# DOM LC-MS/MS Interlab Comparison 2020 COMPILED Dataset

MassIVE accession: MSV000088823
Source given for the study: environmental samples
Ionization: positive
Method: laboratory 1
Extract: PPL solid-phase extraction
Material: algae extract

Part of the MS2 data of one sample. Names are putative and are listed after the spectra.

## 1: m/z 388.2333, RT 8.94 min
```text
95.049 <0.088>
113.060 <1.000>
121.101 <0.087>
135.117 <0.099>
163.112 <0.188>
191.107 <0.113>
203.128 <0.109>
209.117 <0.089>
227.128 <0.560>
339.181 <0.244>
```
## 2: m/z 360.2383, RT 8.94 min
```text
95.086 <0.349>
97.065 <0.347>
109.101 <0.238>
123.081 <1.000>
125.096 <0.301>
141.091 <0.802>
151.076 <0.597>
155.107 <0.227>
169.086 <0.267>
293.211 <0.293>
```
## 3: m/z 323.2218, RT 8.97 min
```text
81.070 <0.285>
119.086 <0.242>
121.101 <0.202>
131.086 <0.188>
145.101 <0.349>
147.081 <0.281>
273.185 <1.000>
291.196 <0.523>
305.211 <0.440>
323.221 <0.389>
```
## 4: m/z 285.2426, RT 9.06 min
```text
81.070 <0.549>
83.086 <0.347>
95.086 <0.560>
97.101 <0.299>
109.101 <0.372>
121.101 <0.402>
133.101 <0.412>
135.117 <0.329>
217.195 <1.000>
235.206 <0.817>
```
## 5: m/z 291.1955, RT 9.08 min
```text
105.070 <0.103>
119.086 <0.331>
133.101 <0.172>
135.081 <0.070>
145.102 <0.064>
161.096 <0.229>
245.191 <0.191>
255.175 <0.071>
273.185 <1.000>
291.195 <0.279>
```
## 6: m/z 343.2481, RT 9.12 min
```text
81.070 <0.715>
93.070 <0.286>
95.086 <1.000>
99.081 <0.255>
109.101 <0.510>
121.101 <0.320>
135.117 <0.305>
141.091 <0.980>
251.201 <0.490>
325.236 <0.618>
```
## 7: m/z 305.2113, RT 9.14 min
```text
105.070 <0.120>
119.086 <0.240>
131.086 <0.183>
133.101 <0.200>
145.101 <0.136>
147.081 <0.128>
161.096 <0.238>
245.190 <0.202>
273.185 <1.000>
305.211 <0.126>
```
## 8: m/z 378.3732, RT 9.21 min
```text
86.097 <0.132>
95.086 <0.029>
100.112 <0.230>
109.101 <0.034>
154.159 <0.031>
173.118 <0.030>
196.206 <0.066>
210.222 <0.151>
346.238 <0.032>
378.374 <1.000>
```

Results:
1 (388.2333): Likely formula C19H30O7 ([M+NH4]+, ion C19H34NO7+).
Peak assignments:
- 95.049: C6H7O+
- 113.060: C6H9O2+
- 135.117: C10H15+
- 163.112: C11H15O+
- 191.107: C12H15O2+ (loss of C7H19NO5)
- 203.128: C10H19O4+ (loss of C9H15NO3)
- 209.117: C12H17O3+ (loss of C7H17NO4)
- 227.128: C12H19O4+ (loss of C7H15NO3)
- 339.181: C18H27O6+ (loss of CH7NO)
2 (360.2383): Ion formula C18H34NO6+; adduct and structure open.
Peak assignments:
- 95.086: C7H11+
- 97.065: C6H9O+
- 109.101: C8H13+
- 123.081: C8H11O+
- 125.096: C8H13O+
- 141.091: C8H13O2+
- 151.076: C9H11O2+
- 155.107: C9H15O2+
- 169.086: C9H13O3+ (loss of C9H21NO3)
3 (323.2218): Ion formula C19H31O4+; adduct and structure open.
Peak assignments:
- 81.070: C6H9+
- 119.086: C9H11+
- 131.086: C10H11+ (loss of C9H20O4)
- 145.101: C11H13+ (loss of C8H18O4)
- 147.081: C10H11O+ (loss of C9H20O3)
- 273.185: C18H25O2+ (loss of CH6O2)
- 291.196: C18H27O3+ (loss of CH4O)
- 305.211: C19H29O3+ (loss of H2O)
- 323.221: C19H31O4+ (precursor)
4 (285.2426): Ion formula C17H33O3+; adduct and structure open.
Peak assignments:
- 81.070: C6H9+
- 83.086: C6H11+
- 95.086: C7H11+ (loss of C10H22O3)
- 97.101: C7H13+ (loss of C10H20O3)
- 109.101: C8H13+ (loss of C9H20O3)
- 133.101: C10H13+ (loss of C7H20O3)
- 135.117: C10H15+ (loss of C7H18O3)
- 217.195: C16H25+ (loss of CH8O3)
- 235.206: C16H27O+ (loss of CH6O2)
5 (291.1955): Level 3: related to the [M+H-H2O]+ ion of Prostaglandin A1, CCCCCC(O)C=CC1C=CC(=O)C1CCCCCCC(=O)O, with -C2H4 (-28.0313 Da). Ion formula C18H27O3+. The formula is firmer than the structure.
Peak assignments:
- 105.070: C8H9+ (loss of C10H18O3)
- 119.086: C9H11+ (loss of C9H16O3)
- 133.101: C10H13+ (loss of C8H14O3)
- 135.081: C9H11O+ (loss of C9H16O2)
- 145.102: C11H13+ (loss of C7H14O3)
- 161.096: C11H13O+ (loss of C7H14O2)
- 245.191: C17H25O+ (loss of CH2O2)
- 255.175: C18H23O+ (loss of 2 H2O)
- 273.185: C18H25O2+ (loss of H2O)
- 291.195: C18H27O3+ (precursor)
6 (343.2481): Likely formula C19H34O5 ([M+H]+, ion C19H35O5+).
Peak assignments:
- 81.070: C6H9+
- 93.070: C7H9+
- 95.086: C7H11+
- 99.081: C6H11O+
- 109.101: C8H13+
- 135.117: C10H15+
- 141.091: C8H13O2+
- 251.201: C16H27O2+ (loss of C3H8O3)
7 (305.2113): Ion formula C19H29O3+; adduct and structure open.
Peak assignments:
- 105.070: C8H9+
- 119.086: C9H11+ (loss of C10H18O3)
- 131.086: C10H11+ (loss of C9H18O3)
- 133.101: C10H13+ (loss of C9H16O3)
- 145.101: C11H13+ (loss of C8H16O3)
- 147.081: C10H11O+ (loss of C9H18O2)
- 161.096: C11H13O+ (loss of C8H16O2)
- 245.190: C17H25O+ (loss of C2H4O2)
- 273.185: C18H25O2+ (loss of CH4O)
- 305.211: C19H29O3+ (precursor)
8 (378.3732): Ion formula C25H48NO+; adduct and structure open.
Peak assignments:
- 86.097: C5H12N+
- 95.086: C7H11+
- 100.112: C6H14N+
- 109.101: C8H13+
- 154.159: C10H20N+
- 196.206: C13H26N+ (loss of C12H22O)
- 210.222: C14H28N+ (loss of C11H20O)
- 378.374: C25H48NO+ (precursor)
